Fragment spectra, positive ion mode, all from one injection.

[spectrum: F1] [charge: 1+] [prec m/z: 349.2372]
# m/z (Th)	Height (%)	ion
81.0703	5	C6H9+
107.0856	6	C8H11+
159.1169	19	C12H15+
165.1271	6	C11H17O+
190.8949	5
225.1635	6
267.2101	6	C20H27+ (CH6O4 lost)
295.2056	11	C21H27O+ (3 H2O lost)
313.2163	10	C21H29O2+ (2 H2O lost)
349.2381	100	C21H33O4+ (precursor)
ID: Composition C21H33O4+; not identified further. Elutes at 199 s.
Chance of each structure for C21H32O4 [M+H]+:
C=CC1CCC2C3CC(=O)C4(O)CC(O)C(O)CC4(C)C3CCC12C 5%
CC(=O)C1CCC2C1(C)CCC1C23CCC2(O)CC(O)CCC12CO3 4%
CC(=O)C1CC(O)C2(O)C3CC=C4CC(O)CCC4(C)C3CCC12C 4%
other 87%

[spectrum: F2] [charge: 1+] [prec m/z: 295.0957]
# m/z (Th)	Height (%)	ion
68.9523	4
107.0493	10	C7H7O+
127.9082	5
204.8129	5
221.0957	5	C16H13O+ (C2H2O3 lost)
231.0807	18	C17H11O+ (CH2O2 + H2O lost)
249.0903	33	C17H13O2+ (CH2O2 lost)
259.0753	7	C18H11O2+ (2 H2O lost)
277.0856	68	C18H13O3+ (H2O lost)
295.0956	100	C18H15O4+ (precursor)
ID: Composition C18H15O4+; not identified further. Elutes at 217 s.

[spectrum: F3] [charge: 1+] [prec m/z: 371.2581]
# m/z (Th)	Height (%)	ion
95.0856	10	C7H11+
107.0856	8	C8H11+
109.1011	7	C8H13+
159.1170	10	C12H15+
161.1317	7	C12H17+
211.1478	9	C16H19+
335.2373	19	C24H31O+ (2 H2O lost)
353.2476	60	C24H33O2+ (H2O lost)
354.2525	8
371.2580	100	C24H35O3+ (precursor)
ID: Composition C24H35O3+; not identified further. Class: Steroids and steroid derivatives. Elutes at 223 s.

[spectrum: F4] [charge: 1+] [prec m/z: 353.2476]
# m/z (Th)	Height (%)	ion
95.0854	10	C7H11+
107.0853	6	C8H11+
109.1012	6	C8H13+
119.0856	7	C9H11+
157.1016	9	C12H13+
197.1317	7	C15H17+
211.1478	15	C16H19+
293.2254	6	C22H29+ (C2H4O2 lost)
335.2365	26	C24H31O+ (H2O lost)
353.2480	100	C24H33O2+ (precursor)
ID: Composition C24H33O2+; not identified further. Class: Steroids and steroid derivatives. Elutes at 224 s.

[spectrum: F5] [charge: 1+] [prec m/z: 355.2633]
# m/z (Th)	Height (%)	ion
81.0701	10	C6H9+
93.0699	9	C7H9+
95.0855	8	C7H11+
105.0697	11	C8H9+
107.0857	8	C8H11+
145.1013	10	C11H13+
159.1169	9	C12H15+
199.1487	12	C15H19+
213.1638	13	C16H21+
355.2632	100	C24H35O2+ (precursor)
ID: Composition C24H35O2+; not identified further. Class: Steroids and steroid derivatives. Elutes at 228 s.

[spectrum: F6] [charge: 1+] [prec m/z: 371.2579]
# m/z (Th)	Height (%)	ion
95.0858	10	C7H11+
145.1017	21	C11H13+
147.1162	13	C11H15+
157.1020	27	C12H13+
159.1165	28	C12H15+
211.1495	18
227.1801	10	C17H23+
335.2385	23
353.2476	97	C24H33O2+ (H2O lost)
371.2591	100	C24H35O3+ (precursor)
ID: Composition C24H35O3+; not identified further. Class: Steroids and steroid derivatives. Elutes at 251 s.

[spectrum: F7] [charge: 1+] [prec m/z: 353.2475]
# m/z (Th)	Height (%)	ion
81.0700	5	C6H9+
145.1013	10	C11H13+
147.1166	5	C11H15+
157.1013	18	C12H13+
159.1169	13	C12H15+
197.1335	5
211.1483	13	C16H19+
252.1881	8	C19H24+•
335.2367	22	C24H31O+ (H2O lost)
353.2484	100	C24H33O2+ (precursor)
ID: Composition C24H33O2+; not identified further. Class: Steroids and steroid derivatives. Elutes at 251 s.

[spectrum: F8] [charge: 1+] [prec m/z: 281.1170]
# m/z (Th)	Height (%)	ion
105.0698	3
107.0488	6	C7H7O+
133.0647	100	C9H9O+
134.0678	6
149.0593	6	C9H9O2+
245.0960	7	C18H13O+ (2 H2O lost)
263.1063	14	C18H15O2+ (H2O lost)
281.1173	20	C18H17O3+ (precursor)
ID: Composition C18H17O3+; not identified further. Class: Furanoid lignans. Elutes at 253 s.
Chance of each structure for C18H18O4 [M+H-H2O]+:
Enterolactone, O=C1OCC(Cc2cccc(O)c2)C1Cc1cccc(O)c1 30%
other 70%

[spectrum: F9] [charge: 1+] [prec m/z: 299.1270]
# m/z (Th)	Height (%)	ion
107.0491	69	C7H7O+ from *Cc1cccc(O)c1
121.0648	5	C8H9O+
133.0647	100	C9H9O+
145.0648	6	C10H9O+
149.0596	7	C9H9O2+
235.1115	8	C17H15O+ (CH2O2 + H2O lost)
245.0958	7	C18H13O+ (3 H2O lost)
263.1063	18	C18H15O2+ (2 H2O lost)
281.1169	13	C18H17O3+ (H2O lost)
299.1272	7	C18H19O4+ (precursor)
ID: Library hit: Enterolactone; C18H18O4; [M+H]+; O=C1OCC(Cc2cccc(O)c2)C1Cc1cccc(O)c1. Class: Lignans, neolignans and related compounds > Furanoid lignans. Elutes at 254 s.

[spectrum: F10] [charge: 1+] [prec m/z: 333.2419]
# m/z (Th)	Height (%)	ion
81.0699	9	C6H9+
93.0695	7	C7H9+
107.0853	9	C8H11+
135.1167	8	C10H15+
149.1328	20	C11H17+
159.1171	7	C12H15+
161.1323	6	C12H17+
173.1320	9	C13H17+
297.2213	15	C21H29O+ (2 H2O lost)
333.2421	100	C21H33O3+ (precursor)
ID: Composition C21H33O3+; not identified further. Class: Steroids and steroid derivatives. Elutes at 263 s.

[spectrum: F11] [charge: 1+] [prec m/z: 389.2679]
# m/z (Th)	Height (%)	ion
95.0859	10	C7H11+
145.1005	11	C11H13+
159.1169	18	C12H15+
211.1478	11	C16H19+
317.2277	11	C24H29+ (H8O4 lost)
335.2369	50	C24H31O+ (3 H2O lost)
336.2415	10
353.2482	100	C24H33O2+ (2 H2O lost)
371.2582	45	C24H35O3+ (H2O lost)
389.2697	49	C24H37O4+ (precursor)
ID: Composition C24H37O4+; not identified further. Class: Steroids and steroid derivatives. Elutes at 275 s.

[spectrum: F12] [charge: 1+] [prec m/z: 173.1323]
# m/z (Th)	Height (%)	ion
81.0700	2	C6H9+ (C7H8 lost)
105.0698	3	C8H9+ (C5H8 lost)
117.0696	10	C9H9+ (C4H8 lost)
122.0195	2
131.0853	29	C10H11+ (C3H6 lost)
143.0854	2	C11H11+ (C2H6 lost)
145.1010	21	C11H13+ (C2H4 lost)
150.0136	4
158.1091	14	C12H14+•
173.1324	100	C13H17+ (precursor)
ID: Composition C13H17+; not identified further. Elutes at 281 s.

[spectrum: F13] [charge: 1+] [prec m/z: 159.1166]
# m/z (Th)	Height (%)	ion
67.0545	3	C5H7+ (C7H8 lost)
91.0540	2	C7H7+ (C5H8 lost)
102.0914	6
105.0697	6	C8H9+ (C4H6 lost)
117.0698	12	C9H9+ (C3H6 lost)
119.0854	2	C9H11+ (C3H4 lost)
129.0696	3	C10H9+ (C2H6 lost)
131.0854	15	C10H11+ (C2H4 lost)
144.0933	13	C11H12+•
159.1168	100	C12H15+ (precursor)
ID: Composition C12H15+; not identified further. Elutes at 281 s.

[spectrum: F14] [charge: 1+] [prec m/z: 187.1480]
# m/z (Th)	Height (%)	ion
88.0217	18
131.0856	6	C10H11+ (C4H8 lost)
145.1012	62	C11H13+ (C3H6 lost)
159.1172	19	C12H15+ (C2H4 lost)
187.1482	100	C14H19+ (precursor)
ID: Composition C14H19+; not identified further. Elutes at 298 s.

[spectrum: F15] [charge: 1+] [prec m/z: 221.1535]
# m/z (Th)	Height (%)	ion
93.0703	25	C7H9+
107.0855	46	C8H11+
119.0859	28	C9H11+
156.9693	48
159.1172	27	C12H15+ (C2H6O2 lost)
161.1324	100	C12H17+ (C2H4O2 lost)
175.1483	21	C13H19+ (CH2O2 lost)
185.1324	23	C14H17+ (2 H2O lost)
203.1436	27	C14H19O+ (H2O lost)
221.1535	62	C14H21O2+ (precursor)
ID: Composition C14H21O2+; not identified further. Elutes at 299 s.

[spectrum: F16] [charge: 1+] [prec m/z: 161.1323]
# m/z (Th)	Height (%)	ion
55.0547	3	C4H7+
69.0701	4	C5H9+ (C7H8 lost)
79.0543	5	C6H7+ (C6H10 lost)
81.0700	12	C6H9+ (C6H8 lost)
91.0542	18	C7H7+ (C5H10 lost)
93.0699	10	C7H9+ (C5H8 lost)
105.0697	45	C8H9+ (C4H8 lost)
119.0856	55	C9H11+ (C3H6 lost)
133.1009	34	C10H13+ (C2H4 lost)
161.1324	100	C12H17+ (precursor)
ID: Composition C12H17+; not identified further. Elutes at 299 s.

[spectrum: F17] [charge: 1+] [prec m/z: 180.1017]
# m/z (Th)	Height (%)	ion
56.9653	2
110.0964	3	C7H12N+ (C3H2O2 lost)
120.0807	14	C8H10N+ (C2H4O2 lost)
121.0884	10	C8H11N+•
121.1011	4	C9H13+ (CHNO2 lost)
134.0963	2	C9H12N+ (CH2O2 lost)
136.1120	4	C9H14N+ (CO2 lost)
138.0912	16	C8H12NO+ (C2H2O lost)
162.0912	6	C10H12NO+ (H2O lost)
180.1017	100	C10H14NO2+ (precursor)
ID: Composition C10H14NO2+; not identified further. Elutes at 310 s.

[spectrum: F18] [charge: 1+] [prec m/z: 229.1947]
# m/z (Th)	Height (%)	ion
81.0700	5	C6H9+
95.0855	13	C7H11+
121.1012	10	C9H13+
133.1012	8	C10H13+ (C7H12 lost)
135.1168	5	C10H15+ (C7H10 lost)
147.1171	5	C11H15+ (C6H10 lost)
159.1174	9	C12H15+ (C5H10 lost)
173.1325	9	C13H17+ (C4H8 lost)
187.1483	4	C14H19+ (C3H6 lost)
229.1950	100	C17H25+ (precursor)
ID: Composition C17H25+; not identified further. Elutes at 319 s.

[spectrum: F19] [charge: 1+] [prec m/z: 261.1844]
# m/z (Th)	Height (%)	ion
81.0701	15	C6H9+
105.0699	16	C8H9+
119.0858	44	C9H11+
121.1016	15	C9H13+
133.1016	30	C10H13+
147.1167	17	C11H15+
160.1244	14	C12H16+•
161.1321	14	C12H17+
201.1634	31	C15H21+ (C2H4O2 lost)
261.1850	100	C17H25O2+ (precursor)
ID: Composition C17H25O2+; not identified further. Elutes at 319 s.

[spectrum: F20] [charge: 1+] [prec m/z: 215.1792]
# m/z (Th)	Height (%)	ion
81.0700	5	C6H9+
95.0853	4	C7H11+
105.0697	9	C8H9+
119.0856	5	C9H11+ (C7H12 lost)
121.1011	5	C9H13+ (C7H10 lost)
133.1009	10	C10H13+ (C6H10 lost)
145.1012	15	C11H13+ (C5H10 lost)
159.1168	17	C12H15+ (C4H8 lost)
173.1310	8
215.1796	100	C16H23+ (precursor)
ID: Composition C16H23+; not identified further. Elutes at 319 s.

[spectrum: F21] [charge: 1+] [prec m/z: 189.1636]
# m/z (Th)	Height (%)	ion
81.0700	18	C6H9+
93.0699	15	C7H9+ (C7H12 lost)
95.0855	18	C7H11+ (C7H10 lost)
105.0700	14	C8H9+ (C6H12 lost)
107.0855	17	C8H11+ (C6H10 lost)
119.0856	20	C9H11+ (C5H10 lost)
133.1014	31	C10H13+ (C4H8 lost)
147.1162	20	C11H15+ (C3H6 lost)
149.0233	12
189.1637	100	C14H21+ (precursor)
ID: Composition C14H21+; not identified further. Elutes at 320 s.

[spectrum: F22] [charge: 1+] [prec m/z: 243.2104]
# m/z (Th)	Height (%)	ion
81.0700	11	C6H9+
95.0855	11	C7H11+
107.0855	11	C8H11+
133.1008	10	C10H13+
135.1167	12	C10H15+
147.1168	20	C11H15+ (C7H12 lost)
161.1327	13	C12H17+ (C6H10 lost)
173.1323	10	C13H17+ (C5H10 lost)
187.1482	15	C14H19+ (C4H8 lost)
243.2106	100	C18H27+ (precursor)
ID: Composition C18H27+; not identified further. Elutes at 320 s.

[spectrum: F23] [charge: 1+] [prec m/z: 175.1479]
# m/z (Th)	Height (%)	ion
81.0699	20	C6H9+ (C7H10 lost)
91.0542	7	C7H7+ (C6H12 lost)
93.0699	13	C7H9+ (C6H10 lost)
95.0855	10	C7H11+ (C6H8 lost)
98.9840	3
105.0698	15	C8H9+ (C5H10 lost)
119.0855	25	C9H11+ (C4H8 lost)
133.1012	27	C10H13+ (C3H6 lost)
147.1167	17	C11H15+ (C2H4 lost)
175.1482	100	C13H19+ (precursor)
ID: Composition C13H19+; not identified further. Elutes at 321 s.

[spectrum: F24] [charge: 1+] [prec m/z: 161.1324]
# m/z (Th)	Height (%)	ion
67.0547	3	C5H7+ (C7H10 lost)
69.0704	3	C5H9+ (C7H8 lost)
81.0699	10	C6H9+ (C6H8 lost)
91.0542	12	C7H7+ (C5H10 lost)
93.0698	9	C7H9+ (C5H8 lost)
105.0699	40	C8H9+ (C4H8 lost)
107.0852	2	C8H11+ (C4H6 lost)
119.0856	51	C9H11+ (C3H6 lost)
133.1009	26	C10H13+ (C2H4 lost)
161.1325	100	C12H17+ (precursor)
ID: Composition C12H17+; not identified further. Elutes at 322 s.

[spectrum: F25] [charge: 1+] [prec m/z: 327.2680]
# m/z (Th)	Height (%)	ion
119.0855	9	C9H11+
121.1012	17	C9H13+
145.1010	10	C11H13+
147.1172	16	C11H15+
161.1324	20	C12H17+
199.1484	9	C15H19+
201.1637	30	C15H21+
215.1793	37	C16H23+
309.2579	63	C23H33+ (H2O lost)
327.2677	100	C23H35O+ (precursor)
ID: Composition C23H35O+; not identified further. Class: Steroids and steroid derivatives. Elutes at 324 s.
Chance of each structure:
C=C1C=CCC23CCC4C(CCC5CC(O)CCC54C)C2CCC13 as [M+H]+ 18%
C#CC(C)C1CCC2C3CC=C4CC(O)CCC4(C)C3CCC12C as [M+H]+ 9%
CC1CC(O)CC2CCC3=C4CCC5CCCCC5C4=CCC3C12 as [M+H]+ 5%
C=C=CC(O)C1CCC2C3CCC4CC(O)CCC4(C)C3CCC12C as [M+H-H2O]+ 4%
other 64%

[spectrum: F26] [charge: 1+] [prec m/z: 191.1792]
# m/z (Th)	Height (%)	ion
69.0701	19	C5H9+
81.0699	13	C6H9+
93.0699	18	C7H9+ (C7H14 lost)
95.0855	51	C7H11+ (C7H12 lost)
107.0856	33	C8H11+ (C6H12 lost)
109.1012	29	C8H13+ (C6H10 lost)
121.1010	57	C9H13+ (C5H10 lost)
135.1167	49	C10H15+ (C4H8 lost)
149.1324	18	C11H17+ (C3H6 lost)
191.1794	100	C14H23+ (precursor)
ID: Composition C14H23+; not identified further. Elutes at 325 s.

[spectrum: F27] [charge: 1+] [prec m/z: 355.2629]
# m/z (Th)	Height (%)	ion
107.0854	7	C8H11+
145.1012	61	C11H13+
149.1325	23	C11H17+
159.1168	8	C12H15+
199.1479	10	C15H19+
213.1637	7	C16H21+
309.2572	100	C23H33+ (CH2O2 lost)
310.2604	11
337.2524	11	C24H33O+ (H2O lost)
355.2632	72	C24H35O2+ (precursor)
ID: Composition C24H35O2+; not identified further. Class: Steroids and steroid derivatives. Elutes at 326 s.

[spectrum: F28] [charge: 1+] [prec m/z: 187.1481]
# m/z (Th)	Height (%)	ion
52.0754	5
63.0931	6
83.0856	7	C6H11+
88.0215	30
131.0853	15	C10H11+ (C4H8 lost)
145.1009	66	C11H13+ (C3H6 lost)
146.0602	7
159.1171	15	C12H15+ (C2H4 lost)
187.1483	100	C14H19+ (precursor)
ID: Composition C14H19+; not identified further. Elutes at 330 s.

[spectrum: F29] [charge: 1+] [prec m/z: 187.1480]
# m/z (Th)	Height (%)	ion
86.0008	7
88.0217	31
131.0860	12	C10H11+ (C4H8 lost)
145.1006	51	C11H13+ (C3H6 lost)
150.1877	6
159.1164	30	C12H15+ (C2H4 lost)
187.1483	100	C14H19+ (precursor)
ID: Composition C14H19+; not identified further. Elutes at 341 s.

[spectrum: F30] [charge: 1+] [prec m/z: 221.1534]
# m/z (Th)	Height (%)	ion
93.0699	17	C7H9+
105.0699	17	C8H9+
107.0855	37	C8H11+
119.0855	21	C9H11+
159.1168	20	C12H15+ (C2H6O2 lost)
161.1325	100	C12H17+ (C2H4O2 lost)
175.1481	18	C13H19+ (CH2O2 lost)
185.1324	19	C14H17+ (2 H2O lost)
203.1432	35	C14H19O+ (H2O lost)
221.1537	69	C14H21O2+ (precursor)
ID: Composition C14H21O2+; not identified further. Elutes at 344 s.

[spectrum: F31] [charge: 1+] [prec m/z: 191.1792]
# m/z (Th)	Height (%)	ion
69.0702	17	C5H9+
81.0699	13	C6H9+
93.0700	19	C7H9+ (C7H14 lost)
95.0854	48	C7H11+ (C7H12 lost)
107.0854	29	C8H11+ (C6H12 lost)
109.1011	24	C8H13+ (C6H10 lost)
121.1011	63	C9H13+ (C5H10 lost)
135.1167	47	C10H15+ (C4H8 lost)
149.1326	12	C11H17+ (C3H6 lost)
191.1793	100	C14H23+ (precursor)
ID: Composition C14H23+; not identified further. Elutes at 349 s.

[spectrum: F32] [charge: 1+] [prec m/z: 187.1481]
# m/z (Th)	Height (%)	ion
52.9949	4
83.0856	5	C6H11+
88.0216	24
114.1417	5
131.0855	19	C10H11+ (C4H8 lost)
132.8365	5
145.1013	51	C11H13+ (C3H6 lost)
159.1170	12	C12H15+ (C2H4 lost)
187.1481	100	C14H19+ (precursor)
ID: Composition C14H19+; not identified further. Elutes at 353 s.

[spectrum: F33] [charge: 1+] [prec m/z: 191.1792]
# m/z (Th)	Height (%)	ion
69.0701	21	C5H9+
93.0700	8	C7H9+ (C7H14 lost)
95.0856	36	C7H11+ (C7H12 lost)
107.0856	34	C8H11+ (C6H12 lost)
109.1013	37	C8H13+ (C6H10 lost)
121.1010	61	C9H13+ (C5H10 lost)
135.1165	56	C10H15+ (C4H8 lost)
149.1322	14	C11H17+ (C3H6 lost)
168.8294	5
191.1791	100	C14H23+ (precursor)
ID: Composition C14H23+; not identified further. Elutes at 359 s.

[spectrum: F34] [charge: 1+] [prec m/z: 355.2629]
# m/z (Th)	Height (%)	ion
107.0856	13	C8H11+
109.1012	14	C8H13+
121.1015	9	C9H13+
133.1012	8	C10H13+
145.1009	8	C11H13+
159.1170	15	C12H15+
179.0340	9
294.2339	7	C22H30+•
337.2504	11
355.2630	100	C24H35O2+ (precursor)
ID: Composition C24H35O2+; not identified further. Elutes at 366 s.

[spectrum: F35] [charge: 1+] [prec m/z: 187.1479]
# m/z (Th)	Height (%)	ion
74.0545	4
84.9597	4
88.0217	25
116.9635	4
117.0695	5	C9H9+ (C5H10 lost)
131.0851	7	C10H11+ (C4H8 lost)
145.1013	56	C11H13+ (C3H6 lost)
159.1168	9	C12H15+ (C2H4 lost)
172.1249	6	C13H16+•
187.1480	100	C14H19+ (precursor)
ID: Composition C14H19+; not identified further. Elutes at 367 s.

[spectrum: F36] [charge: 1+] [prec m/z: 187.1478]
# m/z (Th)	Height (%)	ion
83.0856	6	C6H11+
88.0216	29
131.0856	13	C10H11+ (C4H8 lost)
145.1012	50	C11H13+ (C3H6 lost)
159.1170	30	C12H15+ (C2H4 lost)
187.1481	100	C14H19+ (precursor)
ID: Composition C14H19+; not identified further. Elutes at 380 s.

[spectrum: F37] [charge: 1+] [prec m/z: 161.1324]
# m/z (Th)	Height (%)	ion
105.0699	22	C8H9+ (C4H8 lost)
119.0856	57	C9H11+ (C3H6 lost)
119.9572	4
133.1012	20	C10H13+ (C2H4 lost)
161.1326	100	C12H17+ (precursor)
ID: Composition C12H17+; not identified further. Elutes at 381 s.
Chance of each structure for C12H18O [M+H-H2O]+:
CC1(C)C2CC=C(C3(O)CC3)C1C2 13%
2-ethenyl-6-ethylidenebicyclo[2.2.2]octan-2-ol, C=CC1(O)CC2CCC1C(=CC)C2 8%
other 79%

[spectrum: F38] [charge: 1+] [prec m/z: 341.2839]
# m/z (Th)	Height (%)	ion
81.0700	12	C6H9+
95.0852	12	C7H11+
107.0851	8	C8H11+
135.1168	10	C10H15+
187.1479	9	C14H19+
190.1031	7
213.1642	9	C16H21+
241.1943	8	C18H25+
323.2736	68	C24H35+ (H2O lost)
341.2841	100	C24H37O+ (precursor)
ID: Composition C24H37O+; not identified further. Elutes at 395 s.

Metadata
Sample origin: Rattus
Mass spectrometer: Q Exactive
Preparation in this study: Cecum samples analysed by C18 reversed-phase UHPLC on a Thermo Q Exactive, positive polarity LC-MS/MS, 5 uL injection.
Material: cecum
Method: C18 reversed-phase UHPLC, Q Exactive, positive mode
Project: SEED - Rat Cecum
Accession: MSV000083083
